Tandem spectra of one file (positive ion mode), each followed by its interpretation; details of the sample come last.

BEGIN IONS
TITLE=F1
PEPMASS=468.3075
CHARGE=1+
468.3081 59 precursor
411.2579 6
404.7930 5
166.8974 5
156.0770 100 C6H10N3O2+
110.0714 76 C5H8N3+
95.0603 8 C5H7N2+
END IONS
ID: C24H42N3O6+; most likely C24H41N3O6 as [M+H]+. No structure assigned. Likely class: Carboxylic acids and derivatives. (p = 0.96). Observed at 3.6 min.

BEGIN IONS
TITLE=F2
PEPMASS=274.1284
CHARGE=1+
274.1297 32 precursor
256.1554 16
188.0921 24 C8H14NO4+ (C4H6O2 lost)
156.1021 7 C8H14NO2+
142.0867 12 C7H12NO2+
128.0707 100 C6H10NO2+
118.0866 11 C5H12NO2+
112.0757 13 C6H10NO+
101.0599 14 C5H9O2+
100.0756 16 C5H10NO+
87.0442 13 C4H7O2+
86.0602 17 C4H8NO+
84.0810 10 C5H10N+
55.0548 10 C4H7+
END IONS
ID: The ion is C12H20NO6+. (p = 0.99). Observed at 0.5 min.

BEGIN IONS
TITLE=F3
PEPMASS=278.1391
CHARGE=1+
278.1390 57 precursor
268.8761 6
263.0990 6
233.1697 9
193.2389 6
130.0866 21 C6H12NO2+
120.0809 13 C8H10N+
102.0416 5
70.0656 100 C4H8N+
60.0458 5
END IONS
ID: The ion is C15H20NO4+. (p = 0.99). Observed at 2.4 min.

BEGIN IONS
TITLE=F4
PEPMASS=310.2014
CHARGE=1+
310.2020 100 precursor
292.1908 10 C17H26NO3+ (H2O lost)
264.1707 8
205.0971 9
192.1021 7 C11H14NO2+
180.9149 8
180.1035 8
128.0714 8 C6H10NO2+
116.0708 8 C5H10NO2+
101.0601 11 C5H9O2+
98.0602 13 C5H8NO+
87.0443 8 C4H7O2+
70.0655 8 C4H8N+
55.0548 7 C4H7+
END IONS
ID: The ion is C17H28NO4+. (p = 0.91). Observed at 0.6 min.

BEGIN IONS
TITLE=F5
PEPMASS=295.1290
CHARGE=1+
295.1296 100 precursor
278.1030 7 C14H16NO5+ (NH3 lost)
277.1188 8 C14H17N2O4+ (H2O lost)
249.1250 8
221.0912 7
196.0606 6 C9H10NO4+ (C5H9NO lost)
177.1012 5
128.0708 9 C6H10NO2+
116.0706 6 C5H10NO2+
101.0598 10 C5H9O2+
100.0756 8 C5H10NO+
84.0810 10 C5H10N+
70.0655 7 C4H8N+
55.0547 6 C4H7+
END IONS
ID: The ion is C14H19N2O5+. (p = 0.99). Observed at 0.5 min.

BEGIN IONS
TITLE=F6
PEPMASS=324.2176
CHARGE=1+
324.2173 64 precursor
307.1859 4
307.1319 5
306.2065 100 C18H28NO3+ (H2O lost)
306.1719 11
289.1776 13
288.1967 19 C18H26NO2+ (2 H2O lost)
279.1393 17
159.0812 5 C11H11O+
136.0762 6 C8H10NO+
121.0646 4 C8H9O+
107.0494 6 C7H7O+
100.0760 7 C5H10NO+
95.0857 5 C7H11+
END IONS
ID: C18H30NO4+; most likely C18H29NO4 as [M+H]+. No structure assigned. (p = 0.82). Observed at 3.3 min.

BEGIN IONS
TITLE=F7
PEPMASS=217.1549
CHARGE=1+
217.1550 100 precursor
199.1809 14
199.1448 8 C10H19N2O2+ (H2O lost)
184.1085 8
172.1335 7 C9H18NO2+ (CH3NO lost)
158.1178 26 C8H16NO2+ (C2H5NO lost)
142.1226 19 C8H16NO+ (C2H5NO2 lost)
130.0866 11 C6H12NO2+ (C4H9NO lost)
101.0598 16 C5H9O2+
100.0757 15 C5H10NO+
87.0440 8 C4H7O2+
86.0966 20 C5H12N+
72.0811 55 C4H10N+
70.0655 14 C4H8N+
END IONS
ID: C10H21N2O3+; most likely C10H20N2O3 as [M+H]+. No structure assigned. Likely class: Carboxylic acids and derivatives. (p = 0.95). Observed at 0.5 min.
Candidates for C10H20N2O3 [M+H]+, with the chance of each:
- Valylvaline, CC(C)C(N)C(=O)NC(C(=O)O)C(C)C: 6%
- 2-(5-aminopentanoylamino)-3-methylbutanoic acid, CC(C)C(NC(=O)CCCCN)C(=O)O: 5%
- something else: 89%

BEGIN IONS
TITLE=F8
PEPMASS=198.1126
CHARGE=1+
198.1127 100 precursor
180.1020 9 C10H14NO2+ (H2O lost)
180.0651 13
180.0295 13
179.0814 9
170.0815 6 C8H12NO3+ (C2H4 lost)
152.1073 10 C9H14NO+ (CH2O2 lost)
152.0709 12 C8H10NO2+ (C2H6O lost)
138.0914 17 C8H12NO+ (C2H4O2 lost)
138.0547 6 C7H8NO2+ (C3H8O lost)
124.0757 6 C7H10NO+ (C3H6O2 lost)
112.0758 6 C6H10NO+ (C4H6O2 lost)
100.0757 5 C5H10NO+ (C5H6O2 lost)
87.0440 6 C4H7O2+
END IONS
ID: The ion is C10H16NO3+. (p = 0.98). Observed at 0.7 min.
Candidates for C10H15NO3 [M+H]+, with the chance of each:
- 1,6-octadienoylglycine, CC=CCCCC(C=O)=NCC(=O)O: 12%
- Mutanocyclin, CC(=O)C1=C(O)C(CC(C)C)NC1=O: 4%
- something else: 84%

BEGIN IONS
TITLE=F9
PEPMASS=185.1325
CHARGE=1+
185.1326 100 precursor
162.0077 8
157.1011 7 C12H13+ (C2H4 lost)
143.0856 30 C11H11+ (C3H6 lost)
131.0852 5 C10H11+ (C4H6 lost)
129.0697 13 C10H9+ (C4H8 lost)
121.1012 5 C9H13+ (C5H4 lost)
117.0698 17 C9H9+ (C5H8 lost)
102.9701 7
84.9600 24
83.0857 5 C6H11+
81.0700 11 C6H9+
67.0548 6 C5H7+
56.9654 5
END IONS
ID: The ion is C14H17+. (p = 1.00). Observed at 3.9 min.

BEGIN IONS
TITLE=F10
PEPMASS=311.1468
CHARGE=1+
311.1472 100 precursor
293.2845 25
275.2742 21
237.1105 51 C11H18NaO4+ (C3H6O2 lost)
181.0838 26 C8H14NaO3+
135.1170 21 C10H15+
123.0416 60 C5H8NaO2+
109.1013 21 C8H13+
97.1014 39 C7H13+
95.0857 29 C7H11+
83.0859 58 C6H11+
81.0701 20 C6H9+
69.0703 38 C5H9+
57.0705 39 C4H9+
END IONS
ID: C14H24NaO6+; most likely C14H24O6 as [M+Na]+. No structure assigned. (p = 0.94). Observed at 8.4 min.

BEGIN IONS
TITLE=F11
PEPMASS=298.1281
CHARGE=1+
298.1305 68 precursor
280.1180 100 C14H18NO5+ (H2O lost)
262.1076 84 C14H16NO4+ (2 H2O lost)
253.1183 27
234.1120 97 C13H16NO3+ (CH2O2 + H2O lost)
179.0816 30
178.0869 27 C10H12NO2+
132.0810 29 C9H10N+
130.0865 81 C6H12NO2+
120.0808 49 C8H10N+
112.0755 34 C6H10NO+
101.0598 40 C5H9O2+
87.0442 30 C4H7O2+
84.0809 41 C5H10N+
END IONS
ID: C14H20NO6+; most likely C14H19NO6 as [M+H]+. No structure assigned. (p = 0.90). Observed at 0.5 min.
Candidates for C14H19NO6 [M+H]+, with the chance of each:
- O=C(O)C(Cc1ccccc1)NCC(=O)C(O)C(O)CO: 16%
- O=C(O)CCCC(NCCc1ccc(O)c(O)c1)C(=O)O: 14%
- O=C(O)CCCCNC(Cc1ccc(O)c(O)c1)C(=O)O (in silico): 5%
- O=C(O)C(Cc1ccccc1)NCC1(O)OCC(O)C1O: 5%
- something else: 60%

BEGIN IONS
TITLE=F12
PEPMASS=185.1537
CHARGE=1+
162.0078 17
139.1121 91 C9H15O+ (C2H6O lost)
121.1014 53 C9H13+ (C2H8O2 lost)
111.1172 36 C8H15+ (C3H6O2 lost)
97.1014 49 C7H13+ (C4H8O2 lost)
97.0650 22 C6H9O+ (C5H12O lost)
95.0858 26 C7H11+ (C4H10O2 lost)
93.0701 44 C7H9+ (C4H12O2 lost)
84.9599 61
83.0494 15 C5H7O+
81.0702 54 C6H9+
79.0541 9 C6H7+
69.0703 100 C5H9+
55.0548 28 C4H7+
END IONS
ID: The ion is C11H21O2+. Likely class: Fatty Acyls. (p = 1.00). Observed at 5.0 min.

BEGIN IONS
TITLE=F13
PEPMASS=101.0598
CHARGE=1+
101.0598 32 precursor
97.0076 8
83.0493 17 C5H7O+ (H2O lost)
78.9973 2
72.9374 3
59.0497 31 C3H7O+ (C2H2O lost)
57.0704 3
55.0548 100 C4H7+ (CH2O2 lost)
END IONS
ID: The ion is C5H9O2+. Likely class: Lactones. (p = 1.00). Observed at 0.7 min.

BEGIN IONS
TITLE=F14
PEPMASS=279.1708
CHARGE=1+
279.1686 12 precursor
239.9834 3
194.8541 3
149.0235 6
132.1021 4 C6H14NO2+
130.0858 4 C6H12NO2+
129.0701 4
121.0843 6
120.0810 100 C8H10N+
100.9474 3
86.0965 7 C5H12N+
71.0421 3
70.0656 21 C4H8N+
53.9408 3
END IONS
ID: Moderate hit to H-Phe-Leu-OH, CC(C)CC(NC(=O)C(N)Cc1ccccc1)C(=O)O; C15H22N2O3 as [M+H]+. The formula is firmer than the structure. Alternative with the same formula: Phenylalanylisoleucine (CCC(C)C(NC(=O)C(N)Cc1ccccc1)C(=O)O). Observed at 2.4 min.

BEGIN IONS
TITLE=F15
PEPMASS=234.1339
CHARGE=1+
219.1132 9
218.0815 10
217.0972 10
208.0975 15
205.0530 16
192.0655 9
176.0705 8
136.0760 16 C8H10NO+ (C2H10O4 lost)
120.0807 13 C8H10N+
108.0446 9 C6H6NO+
101.0599 34 C5H9O2+
84.0809 100 C5H10N+
70.0654 7 C4H8N+
55.0548 19 C4H7+
END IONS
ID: The ion is C10H20NO5+. (p = 0.95). Observed at 0.5 min.

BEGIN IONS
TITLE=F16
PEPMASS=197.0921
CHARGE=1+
197.0938 13 precursor
190.9539 8
180.0653 10 C9H10NO3+ (NH3 lost)
179.0820 16 C9H11N2O2+ (H2O lost)
178.0860 22
162.0543 15 C9H8NO2+ (H2O + NH3 lost)
160.0162 7
154.0863 30 C8H12NO2+ (HNCO lost)
150.0916 8
136.0759 100 C8H10NO+ (CH3NO2 lost)
124.0750 8 C7H10NO+ (C2H3NO2 lost)
87.0445 14 C4H7O2+
69.8963 5
68.0500 9 C4H6N+
END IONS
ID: C9H13N2O3+; most likely C9H12N2O3 as [M+H]+. No structure assigned. (p = 0.90). Observed at 0.8 min.
Candidates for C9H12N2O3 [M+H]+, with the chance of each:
- NC(=O)c1ccn(CCCC(=O)O)c1 (in silico): 10%
- NC(=O)c1cccn1CCCC(=O)O (in silico): 4%
- something else: 86%

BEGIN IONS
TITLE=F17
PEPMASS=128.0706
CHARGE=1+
128.0706 74 precursor
111.0272 3
110.0600 10 C6H8NO+ (H2O lost)
110.0238 12
109.0396 4
105.0032 7
100.0757 100 C5H10NO+ (CO lost)
100.0243 10
86.9929 4
84.0808 5 C5H10N+ (CO2 lost)
84.0445 26 C4H6NO+ (C2H4O lost)
82.0653 25 C5H8N+ (CH2O2 lost)
70.0655 20 C4H8N+ (C2H2O2 lost)
55.0548 4
END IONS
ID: The ion is C6H10NO2+. (p = 1.00). Observed at 0.5 min.

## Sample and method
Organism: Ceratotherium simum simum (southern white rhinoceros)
MS platform: Q Exactive
Health: healthy
Extract: methanol-water (1:1)
Material: feces
Latitude and longitude as deposited: 32.88 N, 117.23 W
Setting: zoo
Sex: female
Method: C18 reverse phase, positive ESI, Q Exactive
Dataset: SD Zoo - Rhino fecal samples 2019
Accession: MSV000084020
